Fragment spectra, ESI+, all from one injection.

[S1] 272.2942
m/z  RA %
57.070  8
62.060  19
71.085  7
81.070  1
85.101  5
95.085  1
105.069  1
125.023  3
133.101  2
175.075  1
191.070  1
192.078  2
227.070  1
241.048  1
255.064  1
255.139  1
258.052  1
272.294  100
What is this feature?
Likely formula C17H37NO ([M+H]+, ion C17H38NO+). tR 369 s.
Possible structures for C17H37NO [M+H]+ (probability): CCCCCCCCCCCCCC(C)NCCO (in silico): 0.12 | 2-pentadecoxyethanamine, CCCCCCCCCCCCCCCOCCN: 0.10 | none of these: 0.78
Fragment ions: 57.070 = C4H9+ | 62.060 = C2H8NO+ | 71.085 = C5H11+ | 81.070 = C6H9+ | 85.101 = C6H13+ | 272.294 = C17H38NO+ precursor

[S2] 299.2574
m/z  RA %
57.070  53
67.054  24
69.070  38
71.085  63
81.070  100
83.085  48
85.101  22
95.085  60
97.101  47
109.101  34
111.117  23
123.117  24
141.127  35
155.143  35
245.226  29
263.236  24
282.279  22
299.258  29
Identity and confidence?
Likely formula C18H34O3 ([M+H]+, ion C18H35O3+). tR 370 s.
Possible structures for C18H34O3 [M+H]+ (probability): 9-Oxooctadecanoic acid, CCCCCCCCCC(=O)CCCCCCCC(=O)O: 0.46 | 10-Oxooctadecanoic acid, CCCCCCCCC(=O)CCCCCCCCC(=O)O: 0.05 | FA 18:1+1O, CCCCCCCCC1OC1CCCCCCCC(=O)O: 0.04 | none of these: 0.45
Fragment ions: 57.070 = C4H9+ | 67.054 = C5H7+ | 69.070 = C5H9+ | 71.085 = C5H11+ | 81.070 = C6H9+ | 83.085 = C6H11+ | 85.101 = C6H13+ | 95.085 = C7H11+ | 97.101 = C7H13+ | 109.101 = C8H13+ | 111.117 = C8H15+ | 123.117 = C9H15+ | 141.127 = C9H17O+ | 155.143 = C10H19O+ | 245.226 = C18H29+ (loss of 3 H2O) | 263.236 = C18H31O+ (loss of 2 H2O) | 299.258 = C18H35O3+ precursor

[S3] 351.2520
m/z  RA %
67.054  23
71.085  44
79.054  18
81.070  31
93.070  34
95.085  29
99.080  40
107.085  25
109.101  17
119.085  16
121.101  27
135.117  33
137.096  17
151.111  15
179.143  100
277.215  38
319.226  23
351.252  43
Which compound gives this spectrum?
The ion is C21H35O4+. tR 370 s.
Fragment ions: 67.054 = C5H7+ | 71.085 = C5H11+ | 79.054 = C6H7+ | 81.070 = C6H9+ | 93.070 = C7H9+ | 95.085 = C7H11+ | 99.080 = C6H11O+ | 107.085 = C8H11+ | 109.101 = C8H13+ | 119.085 = C9H11+ | 121.101 = C9H13+ | 135.117 = C10H15+ | 137.096 = C9H13O+ | 151.111 = C10H15O+ | 179.143 = C12H19O+ | 277.215 = C18H29O2+ (loss of C3H6O2) | 319.226 = C20H31O3+ (loss of CH4O) | 351.252 = C21H35O4+ precursor

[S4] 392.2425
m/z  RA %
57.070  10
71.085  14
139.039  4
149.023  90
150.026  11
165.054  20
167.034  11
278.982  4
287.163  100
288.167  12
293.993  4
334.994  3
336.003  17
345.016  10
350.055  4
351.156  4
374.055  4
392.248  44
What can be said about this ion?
Likely formula C22H30O5 ([M+NH4]+, ion C22H34NO5+). tR 372 s.
Fragment ions: 57.070 = C4H9+ | 71.085 = C5H11+ | 149.023 = C8H5O3+ | 165.054 = C9H9O3+ | 167.034 = C8H7O4+ | 287.163 = C18H23O3+

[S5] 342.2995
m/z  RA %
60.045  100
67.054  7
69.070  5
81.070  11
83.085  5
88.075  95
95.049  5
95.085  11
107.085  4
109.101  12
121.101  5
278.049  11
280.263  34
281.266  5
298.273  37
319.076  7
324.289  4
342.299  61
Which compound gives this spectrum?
Best ion formula, uncertain: C20H40NO3+. tR 372 s.
Fragment ions: 60.045 = C2H6NO+ | 67.054 = C5H7+ | 69.070 = C5H9+ | 81.070 = C6H9+ | 83.085 = C6H11+ | 88.075 = C4H10NO+ | 95.049 = C6H7O+ | 95.085 = C7H11+ | 107.085 = C8H11+ | 109.101 = C8H13+ | 121.101 = C9H13+ | 280.263 = C18H34NO+ (loss of C2H6O2) | 298.273 = C18H36NO2+ (loss of C2H4O) | 324.289 = C20H38NO2+ (loss of H2O) | 342.299 = C20H40NO3+ precursor

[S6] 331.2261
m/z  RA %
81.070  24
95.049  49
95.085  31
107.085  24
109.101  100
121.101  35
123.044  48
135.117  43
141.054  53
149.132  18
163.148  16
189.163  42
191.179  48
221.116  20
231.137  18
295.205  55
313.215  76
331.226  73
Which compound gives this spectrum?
Likely formula C21H30O3 ([M+H]+, ion C21H31O3+). tR 373 s.
Fragment ions: 81.070 = C6H9+ | 95.049 = C6H7O+ | 95.085 = C7H11+ | 107.085 = C8H11+ | 109.101 = C8H13+ | 121.101 = C9H13+ | 123.044 = C7H7O2+ | 135.117 = C10H15+ | 141.054 = C7H9O3+ | 149.132 = C11H17+ | 163.148 = C12H19+ | 189.163 = C14H21+ | 191.179 = C14H23+ | 231.137 = C15H19O2+ | 295.205 = C21H27O+ (loss of 2 H2O) | 313.215 = C21H29O2+ (loss of H2O) | 331.226 = C21H31O3+ precursor

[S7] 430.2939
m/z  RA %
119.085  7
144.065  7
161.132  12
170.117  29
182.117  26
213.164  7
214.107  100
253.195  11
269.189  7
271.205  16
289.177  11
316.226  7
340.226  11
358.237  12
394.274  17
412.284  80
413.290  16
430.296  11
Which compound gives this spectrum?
Level 3: C26H39NO4 | [M+H]+ | Cn1c(O)c(C(=O)C2C3C(C)CC(C)CC3C=CC2C2(C)OC2C)c(O)c1C(C)CC or isomer. tR 373 s.
Fragment ions: 119.085 = C9H11+ | 161.132 = C12H17+ | 170.117 = C9H16NO2+ | 182.117 = C10H16NO2+ | 213.164 = C16H21+ | 214.107 = C10H16NO4+ | 316.226 = C20H30NO2+ | 340.226 = C22H30NO2+ (loss of C4H10O2) | 358.237 = C22H32NO3+ (loss of C4H8O) | 394.274 = C26H36NO2+ (loss of 2 H2O) | 412.284 = C26H38NO3+ (loss of H2O) | 430.296 = C26H40NO4+ precursor

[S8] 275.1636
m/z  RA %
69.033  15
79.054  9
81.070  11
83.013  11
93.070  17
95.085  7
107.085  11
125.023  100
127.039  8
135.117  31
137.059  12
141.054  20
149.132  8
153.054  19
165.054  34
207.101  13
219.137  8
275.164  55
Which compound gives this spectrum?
The ion is C17H23O3+. tR 374 s.
Fragment ions: 69.033 = C4H5O+ | 79.054 = C6H7+ | 81.070 = C6H9+ | 83.013 = C4H3O2+ | 93.070 = C7H9+ | 95.085 = C7H11+ | 107.085 = C8H11+ | 125.023 = C6H5O3+ | 127.039 = C6H7O3+ | 135.117 = C10H15+ | 137.059 = C8H9O2+ | 141.054 = C7H9O3+ | 149.132 = C11H17+ | 153.054 = C8H9O3+ | 165.054 = C9H9O3+ | 207.101 = C12H15O3+ (loss of C5H8) | 219.137 = C14H19O2+ (loss of C3H4O) | 275.164 = C17H23O3+ precursor

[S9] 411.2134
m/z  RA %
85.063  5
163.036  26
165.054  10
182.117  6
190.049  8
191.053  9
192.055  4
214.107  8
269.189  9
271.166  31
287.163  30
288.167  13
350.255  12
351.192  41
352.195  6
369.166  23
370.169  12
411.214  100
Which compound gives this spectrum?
Likely formula C23H32O5 ([M+Na]+, ion C23H32NaO5+). tR 375 s.
Fragment ions: 163.036 = C7H8NaO3+ | 165.054 = C9H9O3+ | 269.189 = C19H25O+ | 271.166 = C16H24NaO2+ | 287.163 = C18H23O3+ | 351.192 = C21H28NaO3+ (loss of C2H4O2) | 369.166 = C20H26NaO5+ (loss of C3H6) | 411.214 = C23H32NaO5+ precursor

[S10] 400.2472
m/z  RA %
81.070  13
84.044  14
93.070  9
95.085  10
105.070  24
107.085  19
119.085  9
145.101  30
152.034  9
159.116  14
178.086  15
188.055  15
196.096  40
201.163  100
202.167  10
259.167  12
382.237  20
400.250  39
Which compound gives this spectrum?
[M+H]+ of C24H33NO4. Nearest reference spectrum Altersetin, OC1=NC(C(C)O)C(=O)C1=C(O)C1(C)C(C=CC=CC)C=CC2CC(C)CCC21; the fit is partial, so an isomer is as likely. The spectrum does not separate it from CC=CC=CC1C=CC2CC(C)CCC2C1(C)C(=O)c1c(O)[nH]c(C(C)O)c1O. tR 376 s.
Fragment ions: 81.070 = C6H9+ | 84.044 = C4H6NO+ | 93.070 = C7H9+ | 95.085 = C7H11+ | 105.070 = C8H9+ | 107.085 = C8H11+ | 119.085 = C9H11+ | 145.101 = C11H13+ | 152.034 = C7H6NO3+ | 159.116 = C12H15+ | 178.086 = C10H12NO2+ | 196.096 = C10H14NO3+ | 201.163 = C15H21+ | 382.237 = C24H32NO3+ (loss of H2O) | 400.250 = C24H34NO4+ precursor

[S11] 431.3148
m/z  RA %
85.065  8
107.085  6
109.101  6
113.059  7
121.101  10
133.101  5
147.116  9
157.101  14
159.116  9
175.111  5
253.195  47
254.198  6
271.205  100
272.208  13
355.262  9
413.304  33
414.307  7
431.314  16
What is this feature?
The ion is C27H43O4+. tR 376 s.
Fragment ions: 85.065 = C5H9O+ | 107.085 = C8H11+ | 109.101 = C8H13+ | 113.059 = C6H9O2+ | 121.101 = C9H13+ | 133.101 = C10H13+ | 147.116 = C11H15+ | 157.101 = C12H13+ | 159.116 = C12H15+ | 175.111 = C12H15O+ | 253.195 = C19H25+ | 271.205 = C19H27O+ | 355.262 = C24H35O2+ (loss of C3H8O2) | 413.304 = C27H41O3+ (loss of H2O) | 431.314 = C27H43O4+ precursor

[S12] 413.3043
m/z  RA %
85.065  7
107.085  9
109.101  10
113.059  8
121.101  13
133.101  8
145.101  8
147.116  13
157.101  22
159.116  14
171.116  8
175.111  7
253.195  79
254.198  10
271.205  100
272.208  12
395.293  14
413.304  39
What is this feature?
The ion is C27H41O3+. tR 378 s.
Fragment ions: 85.065 = C5H9O+ | 107.085 = C8H11+ | 109.101 = C8H13+ | 113.059 = C6H9O2+ | 121.101 = C9H13+ | 133.101 = C10H13+ | 145.101 = C11H13+ | 147.116 = C11H15+ | 157.101 = C12H13+ | 159.116 = C12H15+ | 171.116 = C13H15+ | 175.111 = C12H15O+ | 253.195 = C19H25+ | 271.205 = C19H27O+ | 395.293 = C27H39O2+ (loss of H2O) | 413.304 = C27H41O3+ precursor

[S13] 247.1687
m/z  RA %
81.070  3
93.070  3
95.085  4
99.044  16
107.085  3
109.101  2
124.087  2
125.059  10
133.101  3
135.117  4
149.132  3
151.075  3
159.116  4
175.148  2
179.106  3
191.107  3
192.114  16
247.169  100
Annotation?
The ion is C16H23O2+. tR 378 s.
Fragment ions: 81.070 = C6H9+ | 93.070 = C7H9+ | 95.085 = C7H11+ | 99.044 = C5H7O2+ | 107.085 = C8H11+ | 109.101 = C8H13+ | 125.059 = C7H9O2+ | 133.101 = C10H13+ | 135.117 = C10H15+ | 149.132 = C11H17+ (loss of C5H6O2) | 151.075 = C9H11O2+ (loss of C7H12) | 159.116 = C12H15+ (loss of C4H8O2) | 175.148 = C13H19+ (loss of C3H4O2) | 179.106 = C11H15O2+ (loss of C5H8) | 191.107 = C12H15O2+ (loss of C4H8) | 192.114 = C12H16O2+• | 247.169 = C16H23O2+ precursor

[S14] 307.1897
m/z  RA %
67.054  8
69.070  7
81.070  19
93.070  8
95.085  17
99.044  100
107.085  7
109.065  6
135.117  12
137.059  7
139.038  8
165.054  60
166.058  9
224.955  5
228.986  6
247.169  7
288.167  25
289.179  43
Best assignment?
The ion is C18H27O4+. tR 381 s.
Fragment ions: 67.054 = C5H7+ | 69.070 = C5H9+ | 81.070 = C6H9+ | 93.070 = C7H9+ | 95.085 = C7H11+ | 99.044 = C5H7O2+ | 107.085 = C8H11+ | 109.065 = C7H9O+ | 135.117 = C10H15+ | 137.059 = C8H9O2+ | 139.038 = C7H7O3+ | 165.054 = C9H9O3+ | 247.169 = C16H23O2+ (loss of C2H4O2) | 289.179 = C18H25O3+ (loss of H2O)

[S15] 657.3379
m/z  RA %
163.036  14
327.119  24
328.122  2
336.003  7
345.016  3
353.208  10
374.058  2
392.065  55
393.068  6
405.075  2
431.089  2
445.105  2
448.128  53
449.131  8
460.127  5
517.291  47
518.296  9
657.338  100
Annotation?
No annotation. tR 382 s.

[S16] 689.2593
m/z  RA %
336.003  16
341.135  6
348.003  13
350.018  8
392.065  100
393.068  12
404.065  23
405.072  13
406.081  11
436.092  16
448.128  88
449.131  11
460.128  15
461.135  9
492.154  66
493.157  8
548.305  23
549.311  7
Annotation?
No annotation. tR 383 s.

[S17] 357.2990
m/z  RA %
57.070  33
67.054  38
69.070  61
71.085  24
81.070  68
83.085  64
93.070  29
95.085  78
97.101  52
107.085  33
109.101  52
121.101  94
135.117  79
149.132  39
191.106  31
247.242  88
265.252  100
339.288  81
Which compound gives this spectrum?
MG 18:1, C21H40O4, [M+H]+ (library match). Double-bond position and branching are not determined. tR 384 s.
Fragment ions: 57.070 = C4H9+ | 67.054 = C5H7+ | 69.070 = C5H9+ | 71.085 = C5H11+ | 81.070 = C6H9+ | 83.085 = C6H11+ | 93.070 = C7H9+ | 95.085 = C7H11+ | 97.101 = C7H13+ | 107.085 = C8H11+ | 109.101 = C8H13+ | 121.101 = C9H13+ | 135.117 = C10H15+ | 149.132 = C11H17+ | 247.242 = C18H31+ | 265.252 = C18H33O+ (loss of C3H8O3) | 339.288 = C21H39O3+ (loss of H2O)

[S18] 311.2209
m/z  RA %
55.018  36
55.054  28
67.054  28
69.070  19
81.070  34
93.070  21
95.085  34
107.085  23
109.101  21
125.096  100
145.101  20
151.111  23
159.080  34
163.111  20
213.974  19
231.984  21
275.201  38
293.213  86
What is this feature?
The ion is C18H31O4+. tR 384 s.
Fragment ions: 55.018 = C3H3O+ | 55.054 = C4H7+ | 67.054 = C5H7+ | 69.070 = C5H9+ | 81.070 = C6H9+ | 93.070 = C7H9+ | 95.085 = C7H11+ | 107.085 = C8H11+ | 109.101 = C8H13+ | 125.096 = C8H13O+ | 145.101 = C11H13+ | 151.111 = C10H15O+ | 159.080 = C11H11O+ | 163.111 = C11H15O+ | 275.201 = C18H27O2+ (loss of 2 H2O)

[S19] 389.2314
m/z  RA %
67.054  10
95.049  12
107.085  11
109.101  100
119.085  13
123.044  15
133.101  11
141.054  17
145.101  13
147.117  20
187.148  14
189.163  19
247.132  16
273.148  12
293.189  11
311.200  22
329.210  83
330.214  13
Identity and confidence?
The ion is C23H33O5+. tR 385 s.
Fragment ions: 67.054 = C5H7+ | 95.049 = C6H7O+ | 107.085 = C8H11+ | 109.101 = C8H13+ | 119.085 = C9H11+ | 123.044 = C7H7O2+ | 133.101 = C10H13+ | 141.054 = C7H9O3+ | 145.101 = C11H13+ | 147.117 = C11H15+ | 187.148 = C14H19+ | 189.163 = C14H21+ | 247.132 = C15H19O3+ | 273.148 = C17H21O3+ | 293.189 = C21H25O+ (loss of C2H8O4) | 311.200 = C21H27O2+ (loss of C2H6O3) | 329.210 = C21H29O3+ (loss of C2H4O2)

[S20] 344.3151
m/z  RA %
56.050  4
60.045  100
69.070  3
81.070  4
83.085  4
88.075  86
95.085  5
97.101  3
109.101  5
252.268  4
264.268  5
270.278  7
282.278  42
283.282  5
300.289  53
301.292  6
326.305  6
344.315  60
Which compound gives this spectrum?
Likely formula C20H41NO3 ([M+H]+, ion C20H42NO3+). tR 388 s.
Possible structures for C20H41NO3 [M+H]+ (probability): 4-(hydroxymethyl)-2-methyl-6-tetradecyl-1,3-oxazinan-5-ol, CCCCCCCCCCCCCCC1OC(C)NC(CO)C1O: 0.39 | none of these: 0.61
Fragment ions: 60.045 = C2H6NO+ | 83.085 = C6H11+ | 88.075 = C4H10NO+ | 95.085 = C7H11+ | 109.101 = C8H13+ | 264.268 = C18H34N+ (loss of C2H8O3) | 270.278 = C17H36NO+ (loss of C3H6O2) | 282.278 = C18H36NO+ (loss of C2H6O2) | 300.289 = C18H38NO2+ (loss of C2H4O) | 326.305 = C20H40NO2+ (loss of H2O) | 344.315 = C20H42NO3+ precursor

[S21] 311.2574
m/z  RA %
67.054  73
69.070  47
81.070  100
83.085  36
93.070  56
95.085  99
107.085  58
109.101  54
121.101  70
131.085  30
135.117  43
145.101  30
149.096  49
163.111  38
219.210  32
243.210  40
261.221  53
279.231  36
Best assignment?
The ion is C19H35O3+. tR 389 s.
Fragment ions: 67.054 = C5H7+ | 69.070 = C5H9+ | 81.070 = C6H9+ | 83.085 = C6H11+ | 93.070 = C7H9+ | 95.085 = C7H11+ | 107.085 = C8H11+ | 109.101 = C8H13+ | 121.101 = C9H13+ | 131.085 = C10H11+ | 135.117 = C10H15+ | 145.101 = C11H13+ | 149.096 = C10H13O+ | 163.111 = C11H15O+ | 219.210 = C16H27+ (loss of C3H8O3) | 243.210 = C18H27+ (loss of CH8O3) | 261.221 = C18H29O+ (loss of CH6O2) | 279.231 = C18H31O2+ (loss of CH4O)

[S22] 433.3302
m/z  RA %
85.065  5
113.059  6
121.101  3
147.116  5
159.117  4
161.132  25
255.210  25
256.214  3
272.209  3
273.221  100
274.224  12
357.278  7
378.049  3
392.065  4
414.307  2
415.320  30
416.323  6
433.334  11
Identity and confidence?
Likely formula C27H44O4 ([M+H]+, ion C27H45O4+). tR 390 s.
Fragment ions: 85.065 = C5H9O+ | 113.059 = C6H9O2+ | 147.116 = C11H15+ | 161.132 = C12H17+ | 255.210 = C19H27+ | 273.221 = C19H29O+ | 357.278 = C24H37O2+ (loss of C3H8O2) | 415.320 = C27H43O3+ (loss of H2O) | 433.334 = C27H45O4+ precursor

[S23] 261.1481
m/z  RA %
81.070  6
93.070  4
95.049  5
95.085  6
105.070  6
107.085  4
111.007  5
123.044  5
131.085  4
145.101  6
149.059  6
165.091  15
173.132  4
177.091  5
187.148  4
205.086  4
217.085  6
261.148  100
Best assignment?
The ion is C16H21O3+. tR 390 s.
Fragment ions: 81.070 = C6H9+ | 93.070 = C7H9+ | 95.049 = C6H7O+ | 95.085 = C7H11+ | 105.070 = C8H9+ | 107.085 = C8H11+ | 111.007 = C5H3O3+ | 123.044 = C7H7O2+ | 131.085 = C10H11+ | 145.101 = C11H13+ | 149.059 = C9H9O2+ | 165.091 = C10H13O2+ (loss of C6H8O) | 173.132 = C13H17+ (loss of C3H4O3) | 177.091 = C11H13O2+ (loss of C5H8O) | 187.148 = C14H19+ (loss of C2H2O3) | 205.086 = C12H13O3+ (loss of C4H8) | 217.085 = C13H13O3+ (loss of C3H8) | 261.148 = C16H21O3+ precursor

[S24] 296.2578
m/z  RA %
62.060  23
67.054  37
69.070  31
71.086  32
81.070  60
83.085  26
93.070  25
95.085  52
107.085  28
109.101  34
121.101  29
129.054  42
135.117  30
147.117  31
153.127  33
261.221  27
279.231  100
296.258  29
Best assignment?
The ion is C18H34NO2+. tR 390 s.
Fragment ions: 67.054 = C5H7+ | 69.070 = C5H9+ | 71.086 = C5H11+ | 81.070 = C6H9+ | 83.085 = C6H11+ | 93.070 = C7H9+ | 95.085 = C7H11+ | 107.085 = C8H11+ | 109.101 = C8H13+ | 121.101 = C9H13+ | 135.117 = C10H15+ | 147.117 = C11H15+ | 153.127 = C10H17O+ | 261.221 = C18H29O+ (loss of H2O + NH3) | 279.231 = C18H31O2+ (loss of NH3) | 296.258 = C18H34NO2+ precursor

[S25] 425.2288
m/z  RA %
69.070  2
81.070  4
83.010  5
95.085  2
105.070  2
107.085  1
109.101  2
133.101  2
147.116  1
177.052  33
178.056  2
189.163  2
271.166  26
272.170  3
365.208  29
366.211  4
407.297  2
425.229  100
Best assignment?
Likely formula C24H34O5 ([M+Na]+, ion C24H34NaO5+). tR 393 s.
Fragment ions: 69.070 = C5H9+ | 81.070 = C6H9+ | 83.010 = C2H4NaO2+ | 95.085 = C7H11+ | 105.070 = C8H9+ | 109.101 = C8H13+ | 133.101 = C10H13+ | 147.116 = C11H15+ | 177.052 = C8H10NaO3+ | 189.163 = C14H21+ | 271.166 = C16H24NaO2+ | 365.208 = C22H30NaO3+ (loss of C2H4O2) | 425.229 = C24H34NaO5+ precursor

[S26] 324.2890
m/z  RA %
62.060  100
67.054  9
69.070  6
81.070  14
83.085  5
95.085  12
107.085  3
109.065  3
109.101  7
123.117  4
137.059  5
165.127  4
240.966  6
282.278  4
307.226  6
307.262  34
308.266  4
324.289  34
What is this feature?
Lipid NAE 18:2 (C20H37NO2, [M+H]+); chains and positions are not fixed. tR 394 s.
Fragment ions: 62.060 = C2H8NO+ | 67.054 = C5H7+ | 69.070 = C5H9+ | 81.070 = C6H9+ | 83.085 = C6H11+ | 95.085 = C7H11+ | 109.101 = C8H13+ | 137.059 = C8H9O2+ | 307.262 = C20H35O2+ (loss of NH3) | 324.289 = C20H38NO2+ precursor

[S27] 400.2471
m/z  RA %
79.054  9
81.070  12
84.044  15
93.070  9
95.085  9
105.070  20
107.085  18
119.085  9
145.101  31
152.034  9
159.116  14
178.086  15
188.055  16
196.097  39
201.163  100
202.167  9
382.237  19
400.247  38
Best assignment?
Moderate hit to Altersetin, C1(C(C)O)N=C(O)C(=C(O)C2(C)C(C=CC=CC)C=CC3CC(C)CCC32)C1=O; C24H33NO4 as [M+H]+. The formula is firmer than the structure. Ambiguous: CC=CC=CC1C=CC2CC(C)CCC2C1(C)C(=O)c1c(O)[nH]c(C(C)O)c1O fits too. tR 396 s.
Fragment ions: 79.054 = C6H7+ | 81.070 = C6H9+ | 84.044 = C4H6NO+ | 93.070 = C7H9+ | 95.085 = C7H11+ | 105.070 = C8H9+ | 107.085 = C8H11+ | 119.085 = C9H11+ | 145.101 = C11H13+ | 152.034 = C7H6NO3+ | 159.116 = C12H15+ | 178.086 = C10H12NO2+ | 196.097 = C10H14NO3+ | 201.163 = C15H21+ | 382.237 = C24H32NO3+ (loss of H2O) | 400.247 = C24H34NO4+ precursor

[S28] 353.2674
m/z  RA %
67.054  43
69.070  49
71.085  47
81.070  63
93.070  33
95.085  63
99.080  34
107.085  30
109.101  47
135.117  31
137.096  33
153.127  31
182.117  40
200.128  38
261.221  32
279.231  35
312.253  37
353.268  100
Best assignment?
The ion is C21H37O4+. tR 396 s.
Fragment ions: 67.054 = C5H7+ | 69.070 = C5H9+ | 71.085 = C5H11+ | 81.070 = C6H9+ | 93.070 = C7H9+ | 95.085 = C7H11+ | 99.080 = C6H11O+ | 107.085 = C8H11+ | 109.101 = C8H13+ | 135.117 = C10H15+ | 137.096 = C9H13O+ | 153.127 = C10H17O+ | 261.221 = C18H29O+ (loss of C3H8O3) | 279.231 = C18H31O2+ (loss of C3H6O2) | 353.268 = C21H37O4+ precursor

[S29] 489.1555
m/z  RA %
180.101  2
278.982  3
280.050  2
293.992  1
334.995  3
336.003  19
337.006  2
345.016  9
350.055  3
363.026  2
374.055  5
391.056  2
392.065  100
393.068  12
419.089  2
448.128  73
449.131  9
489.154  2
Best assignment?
Unknown. tR 397 s.

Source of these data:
Organism: Alternaria
Acquired on: Q Exactive
Extract: ethyl acetate
Time: 3 weeks
Method: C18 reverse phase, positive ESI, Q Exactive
Material: fungal culture extract
Study: Chemical and Genetic Fungal Diversity
Accession: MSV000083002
